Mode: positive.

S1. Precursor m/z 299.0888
strong (>30%): 132.1021 [C6H14NO2+ loss of C7H5NS2]
medium (5-30%): 133.1059 194.0102 [C9H8NS2+ loss of C4H11NO2] 299.0899 [C13H19N2O2S2+ precursor]
weak (<5%): 84.0802 88.0754 114.0917 [C6H12NO+ loss of C7H7NOS2] 175.0440 195.0117 231.0987
Call: Likely formula C13H18N2O2S2 ([M+H]+, ion C13H19N2O2S2+). Likely class: Benzothiazoles. RT = 2.3 min.
Candidates for C13H18N2O2S2 [M+H]+, with the chance of each: OCCN(CCO)CCSc1nc2ccccc2s1 (in silico) (21%) | none of these (79%)

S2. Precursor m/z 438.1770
strong (>30%): 276.1230 [C15H18NO4+ loss of C6H10O5] 438.1763 [C21H28NO9+ precursor]
medium (5-30%): 153.1273 [C10H17O+] 188.0708 [C11H10NO2+] 193.0561 216.1014 [C13H14NO2+] 218.0810 [C12H12NO3+] 230.1180 [C14H16NO2+] 258.1130 [C15H16NO3+ loss of C6H12O6] 277.1284
Call: Likely formula C21H27NO9 ([M+H]+, ion C21H28NO9+). RT = 1.9 min

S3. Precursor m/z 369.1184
strong (>30%): 175.0395 [C10H7O3+ loss of C7H14O6] 207.0659 [C11H11O4+ loss of C6H10O5]
medium (5-30%): 119.0489 [C8H7O+] 147.0443 [C9H7O2+] 208.0695 351.1069 [C17H19O8+ loss of H2O] 369.1170 [C17H21O9+ precursor]
weak (<5%): 81.0325 176.0435 352.1126
Call: Composition C17H21O9+; not identified further. RT = 2.7 min

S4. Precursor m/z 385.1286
strong (>30%): 137.0604 [C8H9O2+] 207.0649 [C11H11O4+ loss of C10H10O3]
medium (5-30%): 177.0588 191.0748 201.0570 213.0522 261.0797 335.0959 361.0892 385.1275 [C21H21O7+ precursor]
Call: Composition C21H21O7+; not identified further. RT = 3.1 min

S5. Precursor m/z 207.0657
strong (>30%): 175.0398 [C10H7O3+ loss of CH4O] 207.0661 [C11H11O4+ precursor]
medium (5-30%): 91.0547 [C7H7+ loss of C4H4O4] 119.0493 [C8H7O+ loss of C3H4O3] 147.0446 [C9H7O2+ loss of C2H4O2] 176.0430
weak (<5%): 132.0205 148.0467 157.0401 179.0707 [C10H11O3+ loss of CO]
Call: Composition C11H11O4+; not identified further. RT = 2.7 min

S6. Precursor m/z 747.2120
strong (>30%): 441.1172 747.2090 [C33H40NaO18+ precursor]
medium (5-30%): 177.0535 207.0637 [C9H12NaO4+] 355.1199 411.0660 412.0688 419.1333 [C21H23O9+] 440.1083 [C21H21NaO9+•] 442.1182
Call: Likely formula C33H40O18 ([M+Na]+, ion C33H40NaO18+). RT = 4.1 min.
Candidates for C33H40O18 [M+Na]+, with the chance of each: COc1ccc(-c2oc3c(OC)c(OC)c(OC)c(OC)c3c(=O)c2OC2OC(COC(=O)CC(C)(O)CC(=O)O)C(O)C(O)C2O)cc1OC (42%) | Natsudaidain 3-(4-O-3-hydroxy-3-methylglutaroylglucoside), COc1ccc(-c2oc3c(OC)c(OC)c(OC)c(OC)c3c(=O)c2OC2OC(CO)C(OC(=O)CC(C)(O)CC(=O)O)C(O)C2O)cc1OC (36%) | none of these (22%)

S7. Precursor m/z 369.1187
strong (>30%): 175.0406 207.0661 [C11H11O4+ loss of C6H10O5]
medium (5-30%): 119.0458 127.0417 147.0434 [C9H7O2+] 177.0547 [C10H9O3+ loss of C7H12O6] 207.0934 208.0673 308.1072 351.1098
Call: Composition C17H21O9+; not identified further. RT = 3.2 min

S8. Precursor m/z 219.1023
strong (>30%): 189.0912 [C12H13O2+ loss of CH2O] 219.1021 [C13H15O3+ precursor]
medium (5-30%): 131.0835 157.0656 [C11H9O+ loss of C2H6O2] 158.0714 159.0799 [C11H11O+ loss of C2H4O2] 174.0679 [C11H10O2+•] 186.0675 [C12H10O2+•] 190.0937 201.0905 [C13H13O2+ loss of H2O]
Call: Composition C13H15O3+; not identified further. RT = 2.6 min

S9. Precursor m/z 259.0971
strong (>30%): 229.0498 [C13H9O4+ loss of C2H6] 259.0973 [C15H15O4+ precursor]
medium (5-30%): 201.0547 [C12H9O3+ loss of C3H6O] 227.0705 [C14H11O3+ loss of CH4O] 244.0743 [C14H12O4+•]
weak (<5%): 203.0345 [C11H7O4+ loss of C4H8] 205.0493 [C11H9O4+ loss of C4H6] 213.0545 [C13H9O3+ loss of C2H6O] 217.0491 [C12H9O4+ loss of C3H6] 230.0531
Call: Composition C15H15O4+; not identified further. RT = 2.6 min

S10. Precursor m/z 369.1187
strong (>30%): 175.0400 [C10H7O3+ loss of C7H14O6] 207.0656 [C11H11O4+ loss of C6H10O5]
medium (5-30%): 119.0482 147.0429 151.0400 [C8H7O3+] 177.0562 208.0682 351.1159 352.1086 369.1167 [C17H21O9+ precursor]
Call: Likely formula C17H20O9 ([M+H]+, ion C17H21O9+). RT = 3.2 min.
Candidates for C17H22O10 [M+H-H2O]+, with the chance of each: Sinapoylhexoside, COc1cc(C=CC(=O)OC2OC(CO)C(O)C(O)C2O)cc(OC)c1O (10%) | none of these (90%)

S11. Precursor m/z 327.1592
strong (>30%): 327.1598 [C20H23O4+ precursor]
medium (5-30%): 211.0754 [C14H11O2+ loss of C6H12O2] 225.0913 [C15H13O2+ loss of C5H10O2] 239.0708 [C15H11O3+ loss of C5H12O] 241.0471 255.0651 [C15H11O4+ loss of C5H12] 259.0966 [C15H15O4+ loss of C5H8] 271.0976 [C16H15O4+ loss of C4H8] 285.1116 [C17H17O4+ loss of C3H6] 297.1125 [C18H17O4+ loss of C2H6]
Call: Likely formula C20H22O4 ([M+H]+, ion C20H23O4+). RT = 3.7 min.
Candidates for C20H22O4 [M+H]+, with the chance of each: Dentatin, C=CC(C)(C)c1c2c(c(OC)c3ccc(=O)oc13)C=CC(C)(C)O2 (29%) | C=CC(C)(C)c1c(OC)c2c(c3ccc(=O)oc13)OC(C)(C)C=C2 (17%) | none of these (54%)

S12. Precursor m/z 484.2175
strong (>30%): 484.2169 [C22H31N5NaO6+ precursor]
medium (5-30%): 259.0966
weak (<5%): 145.0493 177.0540 [C10H9O3+] 196.0599 207.0654 [C11H11O4+] 229.0861 [C14H13O3+] 289.1435 456.2200 457.2289
Call: Likely formula C22H31N5O6 ([M+Na]+, ion C22H31N5NaO6+). This ion alone may not settle the call. RT = 2.5 min

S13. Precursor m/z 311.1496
strong (>30%): 93.0698 [C7H9+] 121.1012 [C9H13+ loss of C7H10O6] 149.0961 [C10H13O+ loss of C6H10O5]
medium (5-30%): 81.0333 [C5H5O+] 122.1054 131.0860 [C10H11+ loss of C6H12O6] 150.1000 167.1064 [C10H15O2+ loss of C6H8O4] 293.1398 311.1482 [C16H23O6+ precursor]
Call: Composition C16H23O6+; not identified further. RT = 3.1 min

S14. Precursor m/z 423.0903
strong (>30%): 423.0909 [C17H20NaO11+ precursor]
medium (5-30%): 167.0706 [C9H11O3+] 176.0710 379.1010 [C16H20NaO9+ loss of CO2]
weak (<5%): 175.0373 [C8H8NaO3+] 193.0870 [C11H13O3+] 271.0435 [C9H12NaO8+ loss of C8H8O3] 355.1533 380.1065 387.1844
Call: Likely formula C17H20O11 ([M+Na]+, ion C17H20NaO11+). RT = 2.3 min

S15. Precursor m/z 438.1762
strong (>30%): 204.0660 [C11H10NO3+] 258.1128 [C15H16NO3+ loss of C6H12O6] 276.1234 [C15H18NO4+ loss of C6H10O5] 438.1765 [C21H28NO9+ precursor]
medium (5-30%): 127.0390 [C6H7O3+] 193.0496 [C10H9O4+] 226.0859 [C14H12NO2+] 228.0665 [C13H10NO3+] 277.1274
weak (<5%): 205.0696
Call: Likely formula C21H27NO9 ([M+H]+, ion C21H28NO9+). RT = 2.0 min

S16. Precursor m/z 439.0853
strong (>30%): 407.0600 [C16H16NaO11+ loss of CH4O] 439.0865 [C17H20NaO12+ precursor]
medium (5-30%): 159.0044 363.0717 [C17H15O9+ loss of H5NaO3] 408.0631 437.2196
weak (<5%): 231.0478 [C7H12NaO7+] 242.1181 289.0574 321.0501
Call: Likely formula C17H20O12 ([M+Na]+, ion C17H20NaO12+). RT = 2.5 min

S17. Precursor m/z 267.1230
strong (>30%): 249.1132 [C14H17O4+ loss of H2O]
medium (5-30%): 129.0694 [C10H9+ loss of C4H10O5] 159.0811 [C11H11O+ loss of C3H8O4] 187.0755 [C12H11O2+ loss of C2H8O3] 250.1165
weak (<5%): 131.0859 [C10H11+ loss of C4H8O5] 157.0647 [C11H9O+ loss of C3H10O4] 189.0916 [C12H13O2+ loss of C2H6O3] 204.0768 219.1022 [C13H15O3+ loss of CH4O2]
Call: Composition C14H19O5+; not identified further. RT = 2.2 min

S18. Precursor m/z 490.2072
strong (>30%): 177.0547 [C10H9O3+] 328.1547 [C19H22NO4+ loss of C6H10O5] 490.2090 [C25H32NO9+ precursor]
medium (5-30%): 121.0649 [C8H9O+] 127.0388 [C6H7O3+] 145.0289 [C9H5O2+] 167.0705 [C9H11O3+] 178.0582 259.0960 [C15H15O4+] 329.1564
Call: Likely formula C25H31NO9 ([M+H]+, ion C25H32NO9+). RT = 2.7 min

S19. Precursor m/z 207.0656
strong (>30%): 147.0441 [C9H7O2+ loss of C2H4O2] 175.0392 [C10H7O3+ loss of CH4O] 207.0666 [C11H11O4+ precursor]
medium (5-30%): 91.0543 [C7H7+ loss of C4H4O4] 119.0494 [C8H7O+ loss of C3H4O3] 132.0192 176.0455 179.0693
weak (<5%): 135.0433 [C8H7O2+ loss of C3H4O2] 149.0240 [C8H5O3+ loss of C3H6O]
Call: Composition C11H11O4+; not identified further. RT = 2.7 min

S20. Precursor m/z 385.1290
strong (>30%): 137.0589 [C8H9O2+] 191.0698 [C11H11O3+ loss of C10H10O4] 207.0662 [C11H11O4+ loss of C10H10O3]
medium (5-30%): 167.0717 175.0360 177.0561 181.0513 229.0837 277.0884 327.1611
Call: Composition C21H21O7+; not identified further. RT = 3.1 min

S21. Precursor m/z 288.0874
strong (>30%): 230.0445 [C12H8NO4+ loss of C3H6O] 273.0642 [C14H11NO5+•] 288.0885 [C15H14NO5+ precursor]
medium (5-30%): 202.1253 227.0605 229.0863 [C14H13O3+ loss of CHNO2] 255.0504 258.0391 [C13H8NO5+ loss of C2H6] 274.0571 275.0761
Call: Likely formula C15H13NO5 ([M+H]+, ion C15H14NO5+). RT = 4.0 min.
Candidates for C15H13NO5 [M+H]+, with the chance of each: Citrusinine II, COc1c(O)cc(O)c2c(=O)c3cccc(O)c3n(C)c12 (24%) | COc1c(O)cc(OC)c2c(=O)c3cccc(O)c3[nH]c12 (in silico) (5%) | none of these (71%)

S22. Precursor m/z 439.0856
strong (>30%): 407.0590 [C16H16NaO11+ loss of CH4O] 439.0849 [C17H20NaO12+ precursor]
medium (5-30%): 109.1021 [C8H13+] 159.0064 [C7H4NaO3+] 188.0714 242.1178 289.0550 [C11H13O9+ loss of C6H7NaO3] 363.0677 408.0617 437.2092
Call: Likely formula C17H20O12 ([M+Na]+, ion C17H20NaO12+). RT = 2.5 min

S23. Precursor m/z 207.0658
strong (>30%): 119.0491 [C8H7O+ loss of C3H4O3] 147.0440 [C9H7O2+ loss of C2H4O2] 175.0392 [C10H7O3+ loss of CH4O] 207.0658 [C11H11O4+ precursor]
medium (5-30%): 91.0553 [C7H7+ loss of C4H4O4] 132.0204 149.0244 [C8H5O3+ loss of C3H6O] 176.0455
weak (<5%): 105.0350 192.0384
Call: [M+H-H2O]+ of C11H12O5: Sinapic acid, COc1cc(C=CC(=O)O)cc(OC)c1O, or an isomer much like it. RT = 2.3 min.
Candidates for C11H12O5 [M+H-H2O]+, with the chance of each: Sinapic acid, COc1cc(C=CC(=O)O)cc(OC)c1O (40%) | none of these (60%)

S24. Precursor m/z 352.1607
strong (>30%): 85.0288 [C4H5O2+] 105.0172 127.0383 [C6H7O3+] 145.0502 [C6H9O4+] 207.0663 [C11H11O4+ loss of C3H15NO5] 231.0499 249.0616 [C9H13O8+ loss of C5H13NO]
medium (5-30%): 159.0305 195.1009 [C11H15O3+ loss of C3H11NO6] 350.1450
Call: Likely formula C14H22O9 ([M+NH4]+, ion C14H26NO9+). RT = 2.0 min.
Candidates for C14H22O9 [M+NH4]+, with the chance of each: CC(C)=CCOC1OC(COC(=O)CC(=O)O)C(O)C(O)C1O (in silico) (8%) | C=CC(C)(C)OC1OC(COC(=O)CC(=O)O)C(O)C(O)C1O (in silico) (3%) | none of these (89%)

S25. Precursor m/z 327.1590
strong (>30%): 327.1600 [C20H23O4+ precursor]
medium (5-30%): 177.0569 183.0795 239.0703 [C15H11O3+ loss of C5H12O] 241.0494 [C14H9O4+ loss of C6H14] 253.0870 [C16H13O3+ loss of C4H10O] 255.0661 [C15H11O4+ loss of C5H12] 271.0977 [C16H15O4+ loss of C4H8] 285.1126 [C17H17O4+ loss of C3H6] 297.1126 [C18H17O4+ loss of C2H6]
Call: Likely formula C20H22O4 ([M+H]+, ion C20H23O4+). RT = 2.3 min.
Candidates for C20H22O4 [M+H]+, with the chance of each: Dentatin, C=CC(C)(C)c1c2c(c(OC)c3ccc(=O)oc13)C=CC(C)(C)O2 (29%) | C=CC(C)(C)c1c(OC)c2c(c3ccc(=O)oc13)OC(C)(C)C=C2 (17%) | none of these (54%)

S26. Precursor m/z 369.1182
strong (>30%): 175.0393 [C10H7O3+ loss of C7H14O6] 207.0656 [C11H11O4+ loss of C6H10O5]
medium (5-30%): 119.0494 [C8H7O+] 147.0440 [C9H7O2+] 208.0676 351.1095 352.1154 369.1188 [C17H21O9+ precursor]
weak (<5%): 177.0552 356.0793
Call: Composition C17H21O9+; not identified further. Likely class: Cinnamic acids and derivatives. RT = 2.7 min

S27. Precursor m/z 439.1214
strong (>30%): 353.0853 [C14H18NaO9+ loss of C4H6O2] 439.1220 [C18H24NaO11+ precursor]
medium (5-30%): 354.0883
weak (<5%): 127.0359 [C4H8NaO3+] 151.0362 [C6H8NaO3+] 152.0684 173.1548 [C10H21O2+] 293.0639 [C12H14NaO7+ loss of C6H10O4] 335.0727 437.1329
Call: Likely formula C18H24O11 ([M+Na]+, ion C18H24NaO11+). Likely class: Tannins. RT = 2.3 min.
Candidates for C18H24O11 [M+Na]+, with the chance of each: COc1cc(C(=O)OCC2OC(OC(C)(C)C(=O)O)C(O)C(O)C2O)ccc1O (in silico) (22%) | none of these (78%)

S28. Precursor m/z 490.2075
strong (>30%): 177.0547 [C10H9O3+] 207.0664 [C11H11O4+] 328.1557 [C19H22NO4+ loss of C6H10O5] 490.2089 [C25H32NO9+ precursor]
medium (5-30%): 121.0647 [C8H9O+] 145.0286 [C9H5O2+] 175.0393 [C10H7O3+] 259.0965 [C15H15O4+] 329.1585 369.1187 [C17H21O9+ loss of C8H11N]
Call: Likely formula C25H31NO9 ([M+H]+, ion C25H32NO9+). RT = 2.7 min

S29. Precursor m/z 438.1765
strong (>30%): 204.0665 [C11H10NO3+] 258.1143 276.1241 [C15H18NO4+ loss of C6H10O5] 438.1766 [C21H28NO9+ precursor]
medium (5-30%): 155.1433 [C10H19O+] 173.1541 [C10H21O2+] 205.0681 228.0645 259.1148 277.1254
Call: Likely formula C21H27NO9 ([M+H]+, ion C21H28NO9+). Likely class: Quinolines and derivatives. RT = 2.1 min

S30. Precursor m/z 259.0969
strong (>30%): 229.0498 [C13H9O4+ loss of C2H6] 259.0971 [C15H15O4+ precursor]
medium (5-30%): 227.0705 [C14H11O3+ loss of CH4O]
weak (<5%): 189.0557 [C11H9O3+ loss of C4H6O] 201.0545 [C12H9O3+ loss of C3H6O] 205.0489 [C11H9O4+ loss of C4H6] 213.0549 [C13H9O3+ loss of C2H6O] 217.0511 230.0537 244.0729 [C14H12O4+•]
Call: Composition C15H15O4+; not identified further. RT = 2.6 min

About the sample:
Source: Citrus sinensis
Acquired on: maXis 4G
Preparation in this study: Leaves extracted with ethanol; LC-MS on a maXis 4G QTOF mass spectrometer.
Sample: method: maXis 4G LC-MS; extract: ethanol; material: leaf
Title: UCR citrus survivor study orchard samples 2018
